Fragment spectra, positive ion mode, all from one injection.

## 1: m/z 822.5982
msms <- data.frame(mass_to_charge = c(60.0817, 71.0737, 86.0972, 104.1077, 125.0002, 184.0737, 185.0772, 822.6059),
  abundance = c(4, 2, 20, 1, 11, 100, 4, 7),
  annotation = c("C3H10N+", NA, "C5H12N+", NA, NA, NA, NA, "C45H86NNaO8P+ (precursor)"))
The ion is C45H86NNaO8P+. Another ion of the same compound would help confirm this. Retention 12.7 min.

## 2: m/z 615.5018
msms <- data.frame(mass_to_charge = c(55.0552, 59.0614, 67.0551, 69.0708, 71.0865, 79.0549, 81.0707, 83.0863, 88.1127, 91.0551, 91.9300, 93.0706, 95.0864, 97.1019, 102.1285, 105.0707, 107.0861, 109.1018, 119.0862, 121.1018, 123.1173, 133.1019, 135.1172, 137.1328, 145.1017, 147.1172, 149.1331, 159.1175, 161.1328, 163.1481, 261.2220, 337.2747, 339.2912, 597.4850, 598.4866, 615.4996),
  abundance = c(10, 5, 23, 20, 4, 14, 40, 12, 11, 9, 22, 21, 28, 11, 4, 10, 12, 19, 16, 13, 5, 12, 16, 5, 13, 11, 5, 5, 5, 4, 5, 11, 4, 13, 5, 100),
  annotation = c("C4H7+", NA, "C5H7+", "C5H9+", "C5H11+", "C6H7+", "C6H9+", "C6H11+", NA, "C7H7+", NA, "C7H9+", "C7H11+", "C7H13+", NA, "C8H9+", "C8H11+", "C8H13+", "C9H11+", "C9H13+", "C9H15+", "C10H13+", "C10H15+", "C10H17+", "C11H13+", "C11H15+", "C11H17+", "C12H15+", "C12H17+", "C12H19+", "C18H29O+", "C21H37O3+", "C21H39O3+", NA, NA, "C39H67O5+ (precursor)"))
The ion is C39H67O5+. Retention 12.7 min.

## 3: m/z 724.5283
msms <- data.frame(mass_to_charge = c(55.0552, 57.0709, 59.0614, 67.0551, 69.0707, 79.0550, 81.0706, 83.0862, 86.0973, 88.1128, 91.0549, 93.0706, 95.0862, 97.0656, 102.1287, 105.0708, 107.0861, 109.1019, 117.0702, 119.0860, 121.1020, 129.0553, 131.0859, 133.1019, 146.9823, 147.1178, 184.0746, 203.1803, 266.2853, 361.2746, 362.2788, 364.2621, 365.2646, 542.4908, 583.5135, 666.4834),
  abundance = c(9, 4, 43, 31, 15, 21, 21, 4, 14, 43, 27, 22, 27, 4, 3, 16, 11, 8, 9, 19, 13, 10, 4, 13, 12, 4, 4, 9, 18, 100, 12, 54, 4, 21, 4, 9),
  annotation = c("C4H7+", NA, NA, "C5H7+", "C5H9+", "C6H7+", "C6H9+", NA, "C5H12N+", "C5H14N+", "C7H7+", "C7H9+", "C7H11+", NA, NA, "C8H9+", "C8H11+", "C8H13+", "C9H9+", "C9H11+", "C9H13+", "C6H9O3+", "C10H11+", "C10H13+", NA, NA, NA, "C15H23+", "C18H36N+", "C23H37O3+", NA, "C18H39NO4P+", NA, NA, NA, NA))
The ion is C41H75NO7P+. Retention 12.7 min.

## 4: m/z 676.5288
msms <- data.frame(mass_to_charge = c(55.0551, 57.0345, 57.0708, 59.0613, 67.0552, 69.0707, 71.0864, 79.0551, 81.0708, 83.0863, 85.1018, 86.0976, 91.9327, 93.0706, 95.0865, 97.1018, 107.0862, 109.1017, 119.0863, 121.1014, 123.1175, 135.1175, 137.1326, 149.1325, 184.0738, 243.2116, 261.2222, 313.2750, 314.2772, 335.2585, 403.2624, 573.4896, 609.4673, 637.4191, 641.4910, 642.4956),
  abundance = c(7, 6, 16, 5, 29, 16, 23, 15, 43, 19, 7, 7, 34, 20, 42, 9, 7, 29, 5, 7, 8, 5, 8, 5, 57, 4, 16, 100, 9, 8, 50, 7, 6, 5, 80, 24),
  annotation = c("C4H7+", "C3H5O+", "C4H9+", NA, "C5H7+", "C5H9+", "C5H11+", "C6H7+", "C6H9+", "C6H11+", "C6H13+", "C5H12N+", NA, "C7H9+", "C7H11+", "C7H13+", "C8H11+", "C8H13+", "C9H11+", "C9H13+", "C9H15+", "C10H15+", "C10H17+", "C11H17+", NA, "C18H27+", "C18H29O+", "C19H37O3+", NA, "C21H35O3+", "C21H40O5P+", "C37H65O4+", "C36H66O5P+ (loss of CH9NO2)", NA, "C37H70O6P+ (loss of H2O + NH3)", NA))
Lipid: PC O-29:1 (C37H74NO7P, [M+H]+). Only the total of carbons and double bonds is known. Retention 12.8 min.

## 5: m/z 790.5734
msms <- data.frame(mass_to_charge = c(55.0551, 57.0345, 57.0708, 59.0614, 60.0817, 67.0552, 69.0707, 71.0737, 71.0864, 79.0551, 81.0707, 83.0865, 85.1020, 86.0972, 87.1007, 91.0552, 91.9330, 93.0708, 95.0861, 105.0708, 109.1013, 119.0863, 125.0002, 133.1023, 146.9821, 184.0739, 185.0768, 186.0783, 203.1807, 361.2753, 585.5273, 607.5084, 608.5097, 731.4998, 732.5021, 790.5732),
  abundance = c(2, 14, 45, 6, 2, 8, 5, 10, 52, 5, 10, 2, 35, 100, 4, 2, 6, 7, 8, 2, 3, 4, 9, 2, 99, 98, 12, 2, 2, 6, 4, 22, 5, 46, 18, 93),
  annotation = c(NA, "C3H5O+", "C4H9+", NA, NA, "C5H7+", "C5H9+", NA, "C5H11+", "C6H7+", "C6H9+", NA, "C6H13+", "C5H12N+", NA, NA, NA, "C7H9+", "C7H11+", NA, NA, NA, NA, NA, "C2H5NaO4P+", NA, NA, NA, NA, NA, NA, NA, NA, "C41H73NaO7P+ (loss of C3H9N)", NA, "C44H82NNaO7P+ (precursor)"))
The ion is C44H82NNaO7P+. Retention 12.8 min.

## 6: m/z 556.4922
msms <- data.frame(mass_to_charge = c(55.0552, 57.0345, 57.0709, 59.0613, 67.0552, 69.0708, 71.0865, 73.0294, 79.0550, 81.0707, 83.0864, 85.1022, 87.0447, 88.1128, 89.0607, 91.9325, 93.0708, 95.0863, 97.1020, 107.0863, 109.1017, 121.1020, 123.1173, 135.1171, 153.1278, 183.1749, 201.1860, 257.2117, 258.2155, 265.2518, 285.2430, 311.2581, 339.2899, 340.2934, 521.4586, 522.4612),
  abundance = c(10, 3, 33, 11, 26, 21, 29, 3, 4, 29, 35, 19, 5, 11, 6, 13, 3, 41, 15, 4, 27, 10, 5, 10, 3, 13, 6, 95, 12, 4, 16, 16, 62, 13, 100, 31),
  annotation = c("C4H7+", NA, "C4H9+", NA, "C5H7+", "C5H9+", "C5H11+", NA, "C6H7+", "C6H9+", "C6H11+", "C6H13+", "C4H7O2+", NA, NA, NA, NA, "C7H11+", "C7H13+", "C8H11+", "C8H13+", "C9H13+", "C9H15+", "C10H15+", NA, "C12H23O+", "C12H25O2+", "C15H29O3+", NA, NA, "C17H33O3+", "C19H35O3+", "C21H39O3+", NA, "C33H61O4+ (loss of H2O + NH3)", NA))
The ion is C33H66NO5+. Likely class: Glycerolipids. Retention 12.9 min.

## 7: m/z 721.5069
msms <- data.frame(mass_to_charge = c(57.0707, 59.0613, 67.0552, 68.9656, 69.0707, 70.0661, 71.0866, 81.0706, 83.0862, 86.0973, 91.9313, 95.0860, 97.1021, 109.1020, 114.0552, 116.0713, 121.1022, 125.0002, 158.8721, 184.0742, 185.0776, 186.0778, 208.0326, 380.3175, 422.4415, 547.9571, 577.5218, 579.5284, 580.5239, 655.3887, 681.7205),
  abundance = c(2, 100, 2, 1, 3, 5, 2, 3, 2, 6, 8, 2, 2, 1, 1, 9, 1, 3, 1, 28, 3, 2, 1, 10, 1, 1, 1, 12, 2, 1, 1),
  annotation = c(NA, "C2H7N2+", NA, NA, NA, "C4H8N+", NA, NA, NA, "C5H12N+", NA, NA, NA, NA, NA, NA, NA, NA, NA, NA, NA, NA, NA, NA, NA, NA, NA, "C39H67N2O+", NA, NA, NA))
The ion is C44H70N2O4P+. Another ion of the same compound would help confirm this. Retention 13.0 min.

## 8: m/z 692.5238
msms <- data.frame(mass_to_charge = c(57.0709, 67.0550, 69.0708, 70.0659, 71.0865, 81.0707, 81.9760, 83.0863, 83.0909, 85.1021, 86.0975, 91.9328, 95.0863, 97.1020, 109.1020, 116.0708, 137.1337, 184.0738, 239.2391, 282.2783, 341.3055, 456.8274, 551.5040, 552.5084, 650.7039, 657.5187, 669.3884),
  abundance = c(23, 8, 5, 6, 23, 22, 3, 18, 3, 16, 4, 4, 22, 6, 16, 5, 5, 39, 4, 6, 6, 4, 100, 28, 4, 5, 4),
  annotation = c("C4H9+", "C5H7+", "C5H9+", "C4H8N+", "C5H11+", "C6H9+", NA, "C6H11+", NA, "C6H13+", NA, NA, "C7H11+", "C7H13+", "C8H13+", "C5H10NO2+", "C10H17+", NA, NA, NA, "C21H41O3+", NA, "C35H67O4+", NA, NA, NA, NA))
The ion is C37H75NO8P+. Retention 13.0 min.

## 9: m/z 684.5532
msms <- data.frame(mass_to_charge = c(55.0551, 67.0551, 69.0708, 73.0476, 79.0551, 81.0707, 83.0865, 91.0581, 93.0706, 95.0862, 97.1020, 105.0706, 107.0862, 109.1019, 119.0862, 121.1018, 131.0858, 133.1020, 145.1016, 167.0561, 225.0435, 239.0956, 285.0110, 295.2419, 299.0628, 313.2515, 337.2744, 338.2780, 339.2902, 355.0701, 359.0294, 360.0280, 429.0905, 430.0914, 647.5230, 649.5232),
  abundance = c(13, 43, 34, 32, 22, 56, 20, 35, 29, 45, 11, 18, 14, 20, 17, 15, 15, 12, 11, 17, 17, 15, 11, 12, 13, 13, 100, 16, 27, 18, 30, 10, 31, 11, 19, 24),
  annotation = c("C4H7+", "C5H7+", "C5H9+", NA, "C6H7+", "C6H9+", "C6H11+", NA, "C7H9+", "C7H11+", "C7H13+", "C8H9+", "C8H11+", "C8H13+", "C9H11+", "C9H13+", "C10H11+", "C10H13+", "C11H13+", NA, NA, NA, NA, "C22H31+", NA, NA, "C21H37O3+", NA, "C21H39O3+", NA, NA, NA, NA, NA, NA, "C43H69O4+ (loss of H2O + NH3)"))
[M+NH4]+ of DG 18:2_22:5, C43H70O5 (rule-based lipid annotation). Double-bond positions are not determined. Retention 13.2 min.

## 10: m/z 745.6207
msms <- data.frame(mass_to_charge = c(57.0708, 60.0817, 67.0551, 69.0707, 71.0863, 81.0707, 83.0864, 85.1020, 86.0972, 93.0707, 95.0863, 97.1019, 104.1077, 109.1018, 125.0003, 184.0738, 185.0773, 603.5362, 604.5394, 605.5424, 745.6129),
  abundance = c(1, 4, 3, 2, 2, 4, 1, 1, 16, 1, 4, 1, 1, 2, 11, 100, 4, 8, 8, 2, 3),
  annotation = c(NA, NA, NA, NA, NA, "C6H9+", NA, NA, "C5H12N+", NA, "C7H11+", NA, NA, NA, NA, NA, NA, NA, NA, NA, NA))
Lipid: SM 37:1;O2 (C42H85N2O6P, [M+H]+). Retention 13.2 min.

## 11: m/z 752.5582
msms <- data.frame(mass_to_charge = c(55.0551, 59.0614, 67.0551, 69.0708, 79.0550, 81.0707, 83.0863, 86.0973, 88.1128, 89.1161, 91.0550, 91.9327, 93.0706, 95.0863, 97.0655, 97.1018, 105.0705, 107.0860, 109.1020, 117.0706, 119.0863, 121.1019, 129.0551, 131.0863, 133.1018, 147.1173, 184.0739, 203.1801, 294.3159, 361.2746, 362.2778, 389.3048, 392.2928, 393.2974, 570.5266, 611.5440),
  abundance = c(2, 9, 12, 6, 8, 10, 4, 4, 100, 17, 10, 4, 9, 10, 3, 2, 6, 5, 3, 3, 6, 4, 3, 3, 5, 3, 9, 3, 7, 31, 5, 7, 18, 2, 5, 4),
  annotation = c(NA, NA, "C5H7+", "C5H9+", "C6H7+", "C6H9+", NA, NA, "C5H14N+", NA, "C7H7+", NA, "C7H9+", "C7H11+", NA, NA, "C8H9+", "C8H11+", NA, NA, "C9H11+", NA, NA, NA, "C10H13+", NA, NA, NA, "C20H40N+", "C23H37O3+", NA, "C25H41O3+", "C20H43NO4P+", NA, "C38H68NO2+", NA))
The ion is C43H79NO7P+. Likely class: Glycerophospholipids. Retention 13.3 min.

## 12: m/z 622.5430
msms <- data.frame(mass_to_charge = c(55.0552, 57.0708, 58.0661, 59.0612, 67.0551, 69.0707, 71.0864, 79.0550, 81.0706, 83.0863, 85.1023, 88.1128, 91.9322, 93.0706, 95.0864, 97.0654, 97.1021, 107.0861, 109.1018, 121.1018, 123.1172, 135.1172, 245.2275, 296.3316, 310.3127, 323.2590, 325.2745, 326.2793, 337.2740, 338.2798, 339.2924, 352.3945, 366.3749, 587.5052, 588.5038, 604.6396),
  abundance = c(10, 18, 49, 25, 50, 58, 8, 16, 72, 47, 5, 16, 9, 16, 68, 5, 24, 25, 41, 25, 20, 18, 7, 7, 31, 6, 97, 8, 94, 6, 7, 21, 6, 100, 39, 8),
  annotation = c("C4H7+", "C4H9+", NA, NA, "C5H7+", "C5H9+", "C5H11+", "C6H7+", "C6H9+", "C6H11+", "C6H13+", NA, NA, "C7H9+", "C7H11+", "C6H9O+", "C7H13+", "C8H11+", "C8H13+", "C9H13+", "C9H15+", "C10H15+", "C18H29+", "C20H42N+", "C20H40NO+", "C20H35O3+", "C20H37O3+", NA, "C21H37O3+", NA, "C21H39O3+", "C24H50N+", "C24H48NO+", "C38H67O4+ (loss of H2O + NH3)", "C37H66NO4+ (loss of CH6O)", NA))
The ion is C38H72NO5+. Retention 13.3 min.

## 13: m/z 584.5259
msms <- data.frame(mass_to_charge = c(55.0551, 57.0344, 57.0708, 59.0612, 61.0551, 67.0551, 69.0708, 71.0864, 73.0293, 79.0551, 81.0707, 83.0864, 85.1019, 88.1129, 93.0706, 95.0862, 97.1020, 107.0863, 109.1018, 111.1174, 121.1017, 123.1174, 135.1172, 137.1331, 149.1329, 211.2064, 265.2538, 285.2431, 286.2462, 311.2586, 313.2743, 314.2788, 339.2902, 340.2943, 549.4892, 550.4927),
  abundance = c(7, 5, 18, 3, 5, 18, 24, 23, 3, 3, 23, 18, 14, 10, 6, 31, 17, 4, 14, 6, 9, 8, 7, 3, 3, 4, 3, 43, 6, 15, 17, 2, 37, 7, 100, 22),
  annotation = c("C4H7+", "C3H5O+", "C4H9+", NA, NA, "C5H7+", "C5H9+", "C5H11+", NA, NA, "C6H9+", "C6H11+", "C6H13+", "C5H14N+", "C7H9+", "C7H11+", "C7H13+", NA, "C8H13+", "C8H15+", "C9H13+", "C9H15+", "C10H15+", NA, NA, "C14H27O+", NA, "C17H33O3+", NA, "C19H35O3+", "C19H37O3+", NA, "C21H39O3+", NA, "C35H65O4+ (loss of H2O + NH3)", NA))
Fragments are those of a diacylglycerol. Mass fits DG 32:1, C35H66O5, as [M+NH4]+. Only the total of carbons and double bonds is known. Retention 13.4 min.

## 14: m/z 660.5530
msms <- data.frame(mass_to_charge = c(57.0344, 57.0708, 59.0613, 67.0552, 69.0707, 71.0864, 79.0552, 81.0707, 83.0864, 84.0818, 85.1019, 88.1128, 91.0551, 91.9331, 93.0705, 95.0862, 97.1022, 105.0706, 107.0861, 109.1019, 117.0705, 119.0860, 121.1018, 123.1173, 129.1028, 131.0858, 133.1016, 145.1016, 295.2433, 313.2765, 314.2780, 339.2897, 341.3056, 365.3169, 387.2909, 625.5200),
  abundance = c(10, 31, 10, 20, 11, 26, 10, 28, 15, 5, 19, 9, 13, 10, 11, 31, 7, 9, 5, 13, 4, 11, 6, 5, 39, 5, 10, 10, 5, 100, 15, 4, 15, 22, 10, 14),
  annotation = c("C3H5O+", "C4H9+", NA, "C5H7+", "C5H9+", "C5H11+", "C6H7+", "C6H9+", "C6H11+", "C5H10N+", "C6H13+", "C5H14N+", "C7H7+", NA, "C7H9+", "C7H11+", "C7H13+", "C8H9+", "C8H11+", "C8H13+", "C9H9+", "C9H11+", "C9H13+", "C9H15+", NA, "C10H11+", "C10H13+", "C11H13+", "C22H31+", "C19H37O3+", NA, "C21H39O3+", "C21H41O3+", NA, "C25H39O3+", "C41H69O4+ (loss of H2O + NH3)"))
diacylglycerol; DG 16:0_22:5; C41H70O5; [M+NH4]+. Retention 13.6 min.

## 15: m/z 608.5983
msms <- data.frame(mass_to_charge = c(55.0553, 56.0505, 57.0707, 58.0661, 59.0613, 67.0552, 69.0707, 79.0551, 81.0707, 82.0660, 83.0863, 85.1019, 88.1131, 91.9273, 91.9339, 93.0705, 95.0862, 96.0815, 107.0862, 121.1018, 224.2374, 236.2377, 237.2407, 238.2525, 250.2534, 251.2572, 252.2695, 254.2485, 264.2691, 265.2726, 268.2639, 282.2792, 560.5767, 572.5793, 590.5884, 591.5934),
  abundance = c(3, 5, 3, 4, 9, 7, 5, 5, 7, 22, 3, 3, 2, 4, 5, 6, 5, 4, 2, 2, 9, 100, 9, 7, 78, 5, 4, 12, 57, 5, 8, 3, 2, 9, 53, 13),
  annotation = c(NA, "C3H6N+", NA, NA, NA, "C5H7+", "C5H9+", "C6H7+", "C6H9+", "C5H8N+", NA, NA, NA, NA, NA, "C7H9+", "C7H11+", "C6H10N+", NA, NA, "C15H30N+", "C16H30N+", NA, "C16H32N+", "C17H32N+", NA, NA, "C16H32NO+", "C18H34N+", NA, "C17H34NO+", NA, NA, "C39H74NO+ (loss of 2 H2O)", "C39H76NO2+ (loss of H2O)", NA))
Level 3: Cer 39:1;O2 | C39H77NO3 | [M+H]+. Sum composition; the individual chains are not resolved. Retention 14.4 min.

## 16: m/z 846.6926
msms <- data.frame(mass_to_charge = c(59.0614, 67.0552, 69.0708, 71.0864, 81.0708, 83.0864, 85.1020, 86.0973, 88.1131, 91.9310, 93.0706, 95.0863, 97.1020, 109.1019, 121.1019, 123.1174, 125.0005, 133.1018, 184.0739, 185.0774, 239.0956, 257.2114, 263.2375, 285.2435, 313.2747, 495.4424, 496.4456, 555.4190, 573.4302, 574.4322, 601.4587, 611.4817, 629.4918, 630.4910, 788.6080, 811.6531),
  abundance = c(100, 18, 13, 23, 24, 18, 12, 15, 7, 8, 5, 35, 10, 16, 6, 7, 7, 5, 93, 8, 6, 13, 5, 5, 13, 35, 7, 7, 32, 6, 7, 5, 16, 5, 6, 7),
  annotation = c(NA, "C5H7+", "C5H9+", "C5H11+", "C6H9+", "C6H11+", "C6H13+", "C5H12N+", "C5H14N+", NA, "C7H9+", "C7H11+", "C7H13+", "C8H13+", "C9H13+", "C9H15+", "C2H6O4P+", "C10H13+", NA, NA, NA, "C15H29O3+", "C18H31O+", "C17H33O3+", "C19H37O3+", "C31H59O4+", NA, NA, "C32H62O6P+", NA, NA, NA, "C36H70O6P+", "C35H69NO6P+", NA, NA))
PC 40:0, C48H96NO8P, [M+H]+; phosphatidylcholine by its class-specific fragments. Retention 14.7 min.

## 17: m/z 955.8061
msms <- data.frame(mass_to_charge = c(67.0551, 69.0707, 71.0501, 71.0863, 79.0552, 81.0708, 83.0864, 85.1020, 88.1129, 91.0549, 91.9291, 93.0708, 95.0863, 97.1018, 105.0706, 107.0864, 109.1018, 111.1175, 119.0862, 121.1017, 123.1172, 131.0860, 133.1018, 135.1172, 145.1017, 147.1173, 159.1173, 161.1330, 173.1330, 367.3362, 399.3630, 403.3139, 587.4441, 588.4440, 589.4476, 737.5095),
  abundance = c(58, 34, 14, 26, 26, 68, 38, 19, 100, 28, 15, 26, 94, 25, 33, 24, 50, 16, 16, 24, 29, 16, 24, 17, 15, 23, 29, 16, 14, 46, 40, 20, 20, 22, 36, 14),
  annotation = c("C5H7+", "C5H9+", "C4H7O+", "C5H11+", "C6H7+", "C6H9+", "C6H11+", "C6H13+", "C5H14N+", "C7H7+", NA, "C7H9+", "C7H11+", "C7H13+", "C8H9+", "C8H11+", "C8H13+", "C8H15+", "C9H11+", "C9H13+", "C9H15+", "C10H11+", "C10H13+", "C10H15+", "C11H13+", "C11H15+", "C12H15+", "C12H17+", "C13H17+", NA, NA, "C28H39N2+", "C35H59N2O5+", NA, "C36H61O6+", NA))
The ion is C59H107N2O7+. Another ion of the same compound would help confirm this. Retention 14.8 min.

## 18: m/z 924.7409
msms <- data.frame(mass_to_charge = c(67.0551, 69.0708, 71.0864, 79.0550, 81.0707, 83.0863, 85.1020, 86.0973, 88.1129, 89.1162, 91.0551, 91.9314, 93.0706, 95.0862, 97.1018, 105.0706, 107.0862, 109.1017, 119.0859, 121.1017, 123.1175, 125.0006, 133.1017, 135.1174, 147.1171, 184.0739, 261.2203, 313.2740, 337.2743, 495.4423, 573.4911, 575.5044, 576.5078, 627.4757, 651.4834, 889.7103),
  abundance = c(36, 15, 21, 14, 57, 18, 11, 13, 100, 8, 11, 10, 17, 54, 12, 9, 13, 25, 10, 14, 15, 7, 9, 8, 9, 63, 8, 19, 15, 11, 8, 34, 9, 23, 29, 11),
  annotation = c("C5H7+", "C5H9+", "C5H11+", "C6H7+", "C6H9+", "C6H11+", "C6H13+", "C5H12N+", "C5H14N+", NA, "C7H7+", NA, "C7H9+", "C7H11+", "C7H13+", "C8H9+", "C8H11+", "C8H13+", "C9H11+", "C9H13+", "C9H15+", "C2H6O4P+", "C10H13+", "C10H15+", "C11H15+", NA, NA, "C19H37O3+", "C21H37O3+", "C31H59O4+", "C37H65O4+", "C37H67O4+", NA, "C36H68O6P+", NA, "C54H98O7P+ (loss of H2O + NH3)"))
Level 3: PC 46:3 | C54H102NO8P | [M+H]+. Only the total of carbons and double bonds is known. Retention 14.9 min.

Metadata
Species: Homo sapiens
Instrument: Q-Exactive
Preparation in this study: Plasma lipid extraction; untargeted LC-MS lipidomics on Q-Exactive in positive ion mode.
Clinical group: normal control
Material: plasma
Method: positive mode LC-MS, Q-Exactive
Project: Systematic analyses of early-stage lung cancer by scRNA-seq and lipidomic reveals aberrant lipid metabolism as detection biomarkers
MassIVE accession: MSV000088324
